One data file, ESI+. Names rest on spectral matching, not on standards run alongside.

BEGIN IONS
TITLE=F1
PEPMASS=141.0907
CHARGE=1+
81.068 33
95.085 54 C7H11+ (loss of CH2O2)
97.065 465 C6H9O+ (loss of C2H4O)
98.068 34
113.095 149 C7H13O+ (loss of CO)
123.079 84 C8H11O+ (loss of H2O)
124.081 21
141.091 999 C8H13O2+ precursor
END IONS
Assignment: The ion is C8H13O2+. tR 1.7 min.

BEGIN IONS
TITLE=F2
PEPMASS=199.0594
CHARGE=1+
95.050 115 C6H7O+ (loss of C3H4O4)
123.044 193 C7H7O2+ (loss of C2H4O3)
135.080 61
140.046 999 C7H8O3+•
141.049 92
155.070 442 C8H11O3+ (loss of CO2)
167.034 46 C8H7O4+ (loss of CH4O)
173.081 215
181.050 138 C9H9O4+ (loss of H2O)
181.082 148
199.060 747 C9H11O5+ precursor
END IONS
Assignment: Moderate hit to Syringic acid, COc1cc(C(=O)O)cc(OC)c1O; C9H10O5 as [M+H]+. The formula is firmer than the structure. tR 2.4 min.

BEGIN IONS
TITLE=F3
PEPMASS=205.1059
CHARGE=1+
95.088 58
97.064 40 C6H9O+ (loss of C3H8O4)
123.080 284 C8H11O+ (loss of CH6O4)
151.074 199 C9H11O2+ (loss of 3 H2O)
169.085 755 C9H13O3+ (loss of 2 H2O)
170.090 74
187.095 999 C9H15O4+ (loss of H2O)
188.098 67
205.107 114 C9H17O5+ precursor
END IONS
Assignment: Likely formula C9H16O5 ([M+H]+, ion C9H17O5+). tR 2.0 min.

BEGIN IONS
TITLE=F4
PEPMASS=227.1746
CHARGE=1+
100.113 164 C6H14N+ (loss of C6H9NO2)
101.117 7
149.060 10
209.118 9
209.163 92 C12H21N2O+ (loss of H2O)
210.166 10
227.175 999 C12H23N2O2+ precursor
END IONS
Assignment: The ion is C12H23N2O2+. tR 1.9 min.

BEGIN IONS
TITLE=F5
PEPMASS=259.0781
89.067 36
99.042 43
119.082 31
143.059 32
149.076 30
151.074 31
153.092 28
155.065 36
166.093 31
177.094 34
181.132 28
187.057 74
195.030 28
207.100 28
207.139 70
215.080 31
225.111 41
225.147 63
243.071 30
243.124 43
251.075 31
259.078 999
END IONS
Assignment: Unknown. tR 1.8 min.

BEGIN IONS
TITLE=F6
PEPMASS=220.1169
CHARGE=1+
91.056 138
97.060 137
103.039 143 C4H7O3+ (loss of C5H11NO2)
103.074 93
119.044 158
126.078 108
143.065 123
147.036 141
149.093 105
155.107 113
164.100 102
167.070 480 C9H11O3+ (loss of 2 H2O + NH3)
175.038 113
185.081 999 C9H13O4+ (loss of H2O + NH3)
186.117 102
187.091 220
202.081 90
203.092 414 C9H15O5+ (loss of NH3)
203.160 92
205.104 145
218.149 90
220.118 244 C9H18NO5+ precursor
END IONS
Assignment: The ion is C9H18NO5+. tR 1.6 min.

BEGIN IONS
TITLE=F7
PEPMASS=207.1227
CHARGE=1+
103.077 195
117.091 100 C6H13O2+ (loss of C3H6O3)
131.070 999 C6H11O3+ (loss of C3H8O2)
132.074 42
143.105 57 C8H15O2+ (loss of CH2O2 + H2O)
161.117 135 C8H17O3+ (loss of CH2O2)
194.058 54
END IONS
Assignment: Likely formula C9H18O5 ([M+H]+, ion C9H19O5+). tR 2.3 min.
Candidates for C9H18O5 [M+H]+, with the chance of each: 2-(2-hydroxypropoxy)propyl 2-hydroxypropanoate, CC(O)COC(C)COC(=O)C(C)O 16% | CC(O)COCC(C)OC(=O)C(C)O (in silico) 3% | CC(O)COC(C)COC(C)C(=O)O (in silico) 3% | other 78%

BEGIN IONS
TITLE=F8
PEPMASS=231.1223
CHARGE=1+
83.084 13 C6H11+ (loss of C5H8O5)
95.076 9
107.085 14 C8H11+ (loss of C3H8O5)
111.080 78 C7H11O+ (loss of C4H8O4)
123.084 9
131.087 11
139.075 28 C8H11O2+ (loss of C3H8O3)
141.017 9
155.102 11
157.086 105 C8H13O3+ (loss of C3H6O2)
175.095 224 C8H15O4+ (loss of C3H4O)
177.089 20
184.168 11
195.100 30 C11H15O3+ (loss of 2 H2O)
213.112 183 C11H17O4+ (loss of H2O)
214.116 14
215.128 10
231.122 999 C11H19O5+ precursor
END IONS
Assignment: The ion is C11H19O5+. tR 2.6 min.

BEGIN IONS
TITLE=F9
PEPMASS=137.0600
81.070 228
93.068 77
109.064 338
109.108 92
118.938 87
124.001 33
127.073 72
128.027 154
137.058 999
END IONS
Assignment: Unassigned. tR 2.0 min.

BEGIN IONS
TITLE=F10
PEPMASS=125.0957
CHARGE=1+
80.056 11
81.070 45 C6H9+ (loss of C2H4O)
83.048 18 C5H7O+ (loss of C3H6)
83.085 14 C6H11+ (loss of C2H2O)
97.102 189 C7H13+ (loss of CO)
107.087 119
125.096 999 C8H13O+ precursor
END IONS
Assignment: The ion is C8H13O+. tR 2.8 min.

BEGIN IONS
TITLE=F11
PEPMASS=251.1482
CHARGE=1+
117.055 999 C5H9O3+ (loss of C6H14O3)
117.090 961 C6H13O2+ (loss of C5H10O4)
118.057 41
123.081 51 C8H11O+ (loss of C3H12O5)
135.064 230 C5H11O4+ (loss of C6H12O2)
135.109 43
158.089 42
175.094 262
175.130 71
176.101 107
189.093 52
193.106 77 C8H17O5+ (loss of C3H6O)
213.111 80
214.116 354
215.113 125
231.121 182
232.126 390
233.132 236
234.141 47
235.135 48
251.149 815 C11H23O6+ precursor
END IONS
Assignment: Likely formula C11H22O6 ([M+H]+, ion C11H23O6+). tR 2.7 min.

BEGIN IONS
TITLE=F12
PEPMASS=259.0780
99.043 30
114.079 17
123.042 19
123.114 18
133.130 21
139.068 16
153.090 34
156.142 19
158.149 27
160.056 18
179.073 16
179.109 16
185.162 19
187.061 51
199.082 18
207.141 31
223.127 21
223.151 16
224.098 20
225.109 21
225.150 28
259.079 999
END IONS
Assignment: Unknown. tR 1.7 min.

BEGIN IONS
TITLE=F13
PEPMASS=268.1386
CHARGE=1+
87.043 42 C4H7O2+ (loss of C6H15NO5)
103.039 999 C4H7O3+ (loss of C6H15NO4)
147.065 462 C6H11O4+ (loss of C4H11NO3)
175.097 94 C8H15O4+ (loss of C2H7NO3)
205.106 213 C9H17O5+ (loss of CH5NO2)
233.102 800 C10H17O6+ (loss of H2O + NH3)
234.103 70
251.111 505 C10H19O7+ (loss of NH3)
251.184 56
252.122 74
END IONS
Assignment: Likely formula C10H18O7 ([M+NH4]+, ion C10H22NO7+). Likely class: Carboxylic acids and derivatives. tR 2.1 min.

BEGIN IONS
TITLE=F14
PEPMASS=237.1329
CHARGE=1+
101.059 174 C5H9O2+ (loss of C5H12O4)
103.038 637 C4H7O3+ (loss of C6H14O3)
103.074 61 C5H11O2+ (loss of C5H10O4)
104.044 61
111.079 144
117.091 999 C6H13O2+ (loss of C4H8O4)
118.096 53
121.048 274 C4H9O4+ (loss of C6H12O2)
121.102 73 C9H13+ (loss of CH8O6)
129.093 96
137.094 44 C9H13O+ (loss of CH8O5)
161.079 167 C7H13O4+ (loss of C3H8O2)
177.095 43
179.089 241
203.127 157
204.131 55
219.121 258 C10H19O5+ (loss of H2O)
219.157 44
221.081 135
221.104 63
221.144 56
237.134 784 C10H21O6+ precursor
END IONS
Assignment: Likely formula C10H20O6 ([M+H]+, ion C10H21O6+). tR 2.3 min.

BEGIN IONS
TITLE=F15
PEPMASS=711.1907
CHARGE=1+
127.037 454 C6H7O3+
139.038 486 C7H7O3+
163.040 467
187.041 159
247.062 284
257.043 150 C14H9O5+
259.058 185 C14H11O5+
271.058 335 C15H11O5+
272.070 149
273.075 134 C15H13O5+
275.056 381 C14H11O6+
287.058 188 C8H15O11+
289.069 999 C15H13O6+
291.082 579
299.054 183 C16H11O6+
409.088 474 C22H17O8+
410.094 195
421.114 357 C20H21O10+
423.126 391 C20H23O10+
427.102 364 C22H19O9+
579.146 651 C30H27O12+ (loss of C5H8O4)
711.191 504 C35H35O16+ precursor
END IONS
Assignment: Likely formula C35H34O16 ([M+H]+, ion C35H35O16+). tR 2.2 min.
Candidates for C35H34O16 [M+H]+, with the chance of each: Oc1cc(O)c2c(c1)OC(c1ccc(O)c(O)c1)C(OC1OCC(O)C(O)C1O)C2c1c(O)cc(O)c2c1OC(c1ccc(O)c(O)c1)C(O)C2 (in silico) 9% | Oc1cc(O)c2c(c1)OC(c1ccc(O)c(O)c1)C(O)C2c1c(OC2OCC(O)C(O)C2O)cc(O)c2c1OC(c1ccc(O)c(O)c1)C(O)C2 7% | other 84%

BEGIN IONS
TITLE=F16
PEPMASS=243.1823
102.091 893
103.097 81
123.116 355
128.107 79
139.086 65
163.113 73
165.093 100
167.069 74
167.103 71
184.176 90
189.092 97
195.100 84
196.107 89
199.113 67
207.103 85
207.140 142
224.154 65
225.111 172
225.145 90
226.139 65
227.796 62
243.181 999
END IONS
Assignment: Not annotated. tR 2.1 min.

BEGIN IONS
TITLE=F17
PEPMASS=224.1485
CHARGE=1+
103.076 68 C5H11O2+ (loss of C4H11NO3)
117.090 129 C6H13O2+ (loss of C3H9NO3)
131.070 999 C6H11O3+ (loss of C3H11NO2)
135.100 70 C6H15O3+ (loss of C3H7NO2)
161.118 240 C8H17O3+ (loss of CH5NO2)
189.112 53 C9H17O4+ (loss of H2O + NH3)
207.123 873 C9H19O5+ (loss of NH3)
208.124 75
END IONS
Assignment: The ion is C9H22NO5+. tR 2.3 min.

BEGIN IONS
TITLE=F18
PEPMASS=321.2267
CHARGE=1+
97.102 185 C7H13+
125.096 261 C8H13O+ (loss of C8H20O5)
143.106 999 C8H15O2+ (loss of C8H18O4)
144.109 104
161.117 348 C8H17O3+ (loss of C8H16O3)
162.120 48
305.160 54
319.161 59
END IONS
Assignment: The ion is C16H33O6+. tR 2.8 min.

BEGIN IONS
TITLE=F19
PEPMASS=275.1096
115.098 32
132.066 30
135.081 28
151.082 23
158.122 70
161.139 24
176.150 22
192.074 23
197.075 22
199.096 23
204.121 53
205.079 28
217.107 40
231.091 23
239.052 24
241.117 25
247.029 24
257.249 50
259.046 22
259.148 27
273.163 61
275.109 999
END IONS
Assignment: Unknown. tR 1.6 min.

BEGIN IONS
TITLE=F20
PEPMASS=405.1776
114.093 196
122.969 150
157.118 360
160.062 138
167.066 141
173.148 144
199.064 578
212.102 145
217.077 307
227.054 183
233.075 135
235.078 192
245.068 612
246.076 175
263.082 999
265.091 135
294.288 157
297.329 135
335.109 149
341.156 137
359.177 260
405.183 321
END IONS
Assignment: No annotation. tR 1.4 min.

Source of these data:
Instrument: maXis
This injection: run type: blank
Data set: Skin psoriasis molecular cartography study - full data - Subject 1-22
Keywords: Skin, Psoriasis
